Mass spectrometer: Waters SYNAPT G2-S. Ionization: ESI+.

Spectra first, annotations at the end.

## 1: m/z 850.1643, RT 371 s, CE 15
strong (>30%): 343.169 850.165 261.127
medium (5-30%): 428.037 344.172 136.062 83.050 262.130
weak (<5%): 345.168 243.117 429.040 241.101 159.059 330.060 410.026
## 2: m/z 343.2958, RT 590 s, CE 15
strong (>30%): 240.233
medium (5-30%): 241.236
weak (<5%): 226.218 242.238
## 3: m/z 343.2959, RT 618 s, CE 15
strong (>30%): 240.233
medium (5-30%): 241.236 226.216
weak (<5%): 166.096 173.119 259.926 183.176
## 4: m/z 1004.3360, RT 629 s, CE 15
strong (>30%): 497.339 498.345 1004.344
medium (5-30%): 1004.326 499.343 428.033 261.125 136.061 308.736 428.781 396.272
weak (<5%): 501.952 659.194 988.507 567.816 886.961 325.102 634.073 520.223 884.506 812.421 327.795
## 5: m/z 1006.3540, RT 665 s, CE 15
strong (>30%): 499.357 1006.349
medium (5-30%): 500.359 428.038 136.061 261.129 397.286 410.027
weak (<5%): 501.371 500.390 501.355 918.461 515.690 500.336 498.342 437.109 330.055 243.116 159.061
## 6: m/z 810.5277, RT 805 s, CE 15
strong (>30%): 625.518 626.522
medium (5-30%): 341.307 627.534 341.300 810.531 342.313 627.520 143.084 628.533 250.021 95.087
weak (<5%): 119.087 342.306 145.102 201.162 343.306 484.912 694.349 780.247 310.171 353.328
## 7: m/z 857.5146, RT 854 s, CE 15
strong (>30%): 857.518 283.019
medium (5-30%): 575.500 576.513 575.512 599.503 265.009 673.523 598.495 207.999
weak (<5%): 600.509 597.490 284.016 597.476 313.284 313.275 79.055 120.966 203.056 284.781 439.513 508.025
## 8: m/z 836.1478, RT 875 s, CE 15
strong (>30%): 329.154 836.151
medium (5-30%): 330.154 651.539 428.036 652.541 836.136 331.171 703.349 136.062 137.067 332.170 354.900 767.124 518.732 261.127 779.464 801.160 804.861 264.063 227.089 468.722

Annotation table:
1 (850.1643): Formula C26H42N7O17P3S, ion [M+H]+. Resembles 3-methylcrotonyl-coa (CC(C)=CC(=O)SCCNC(=O)CCNC(=O)C(O)C(C)(C)COP(=O)(O)OP(=O)(O)OCC1OC(n2cnc3c(N)ncnc32)C(O)C1OP(=O)(O)O) but not peak for peak; possibly an isomer. Belongs to Lipids and lipid-like molecules > Fatty Acyls.
Peaks: m/z 850.165 C26H43N7O17P3S+ (precursor); m/z 159.059 C6H11N2OS+; m/z 83.050 C5H7O+
2 (343.2958): The ion is C19H39N2O3+.
Peaks: m/z 240.233 C15H30NO+ (loss of C4H9NO2)
3 (343.2959): The ion is C19H39N2O3+. Class: Carboxylic acids and derivatives. Confidence 1.00.
Peaks: m/z 240.233 C15H30NO+ (loss of C4H9NO2); m/z 226.216 C14H28NO+ (loss of C5H11NO2)
4 (1004.3360): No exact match. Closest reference: myristoylCoA, CCCCCCCCCCCCCC(=O)SCCNC(=O)CCNC(=O)C(O)C(C)(C)COP(=O)(O)OP(=O)(O)OCC1OC(n2cnc3c(N)ncnc32)C(O)C1OP(=O)(O)O ([M+H]+ 978.3209), shifted by +26.0157 (+C2H2). Likely C37H64N7O17P3S, observed as [M+H]+. Treat the relationship as a lead only.
5 (1006.3540): [M+H]+ of C37H66N7O17P3S: Palmityl-CoA, CCCCCCCCCCCCCCCC(=O)SCCNC(=O)CCNC(=O)C(O)C(C)(C)COP(=O)(O)OP(=O)(O)OCC1OC(n2cnc3c(N)ncnc32)C(O)C1OP(=O)(O)O, or an isomer much like it. Class: Fatty Acyls.
Candidates for C37H66N7O17P3S [M+H]+, with the chance of each: Palmityl-CoA, CCCCCCCCCCCCCCCC(=O)SCCNC(=O)CCNC(=O)C(O)C(C)(C)COP(=O)(O)OP(=O)(O)OCC1OC(n2cnc3c(N)ncnc32)C(O)C1OP(=O)(O)O, p=23%; methylpentadecanoyl-CoA, CCCCCCCCCCCCCC(C)C(=O)SCCNC(=O)CCNC(=O)C(O)C(C)(C)COP(=O)(O)OP(=O)(O)OCC1OC(n2cnc3c(N)ncnc32)C(O)C1OP(=O)(O)O, p=7%; CCCCCCCCCC(C)CCCCC(=O)SCCNC(=O)CCNC(=O)C(O)C(C)(C)COP(=O)(O)OP(=O)(O)OCC1OC(n2cnc3c(N)ncnc32)C(O)C1OP(=O)(O)O, p=4%; CCCC(C)CCCCCCCCCCC(=O)SCCNC(=O)CCNC(=O)C(O)C(C)(C)COP(=O)(O)OP(=O)(O)OCC1OC(n2cnc3c(N)ncnc32)C(O)C1OP(=O)(O)O, p=3%; not listed, p=63%
6 (810.5277): Fragments are those of a phosphatidylserine. Mass fits PS 38:5, C44H76NO10P, as [M+H]+. Only the total of carbons and double bonds is known.
Peaks: m/z 810.531 C44H77NO10P+ (precursor); m/z 627.534 C41H71O4+ (loss of C3H6NO6P); m/z 626.522 C37H73NO4P+ (loss of C7H4O6); m/z 342.313 C24H40N+; m/z 341.300 C21H41O3+; m/z 143.084 C11H11+
7 (857.5146): C43H79NaO13P+; most likely C43H79O13P as [M+Na]+. No structure assigned. Class: Glycerophospholipids. Confidence 0.93.
8 (836.1478): [M+H]+ of C25H40N7O17P3S: 2,3-butenoyl CoA, CC=CC(=O)SCCNC(=O)CCNC(=O)C(O)C(C)(C)COP(=O)(O)OP(=O)(O)OCC1OC(n2cnc3c(N)ncnc32)C(O)C1OP(=O)(O)O, or an isomer much like it. Class: Fatty Acyls.
Candidates for C25H40N7O17P3S [M+H]+, with the chance of each: methacrylyl-CoA, C=C(C)C(=O)SCCNC(=O)CCNC(=O)C(O)C(C)(C)COP(=O)(O)OP(=O)(O)OCC1OC(n2cnc3c(N)ncnc32)C(O)C1OP(=O)(O)O, p=30%; 2,3-butenoyl CoA, CC=CC(=O)SCCNC(=O)CCNC(=O)C(O)C(C)(C)COP(=O)(O)OP(=O)(O)OCC1OC(n2cnc3c(N)ncnc32)C(O)C1OP(=O)(O)O, p=17%; Cyclopropanecarboxyl-CoA, CC(C)(COP(=O)(O)OP(=O)(O)OCC1OC(n2cnc3c(N)ncnc32)C(O)C1OP(=O)(O)O)C(O)C(=O)NCCC(=O)NCCSC(=O)C1CC1, p=7%; CC(=O)C=CSCCNC(=O)CCNC(=O)C(O)C(C)(C)COP(=O)(O)OP(=O)(O)OCC1OC(n2cnc3c(N)ncnc32)C(O)C1OP(=O)(O)O, p=7%; 3-Butenyl-CoA, C=CCC(=O)SCCNC(=O)CCNC(=O)C(O)C(C)(C)COP(=O)(O)OP(=O)(O)OCC1OC(n2cnc3c(N)ncnc32)C(O)C1OP(=O)(O)O, p=5%; not listed, p=34%
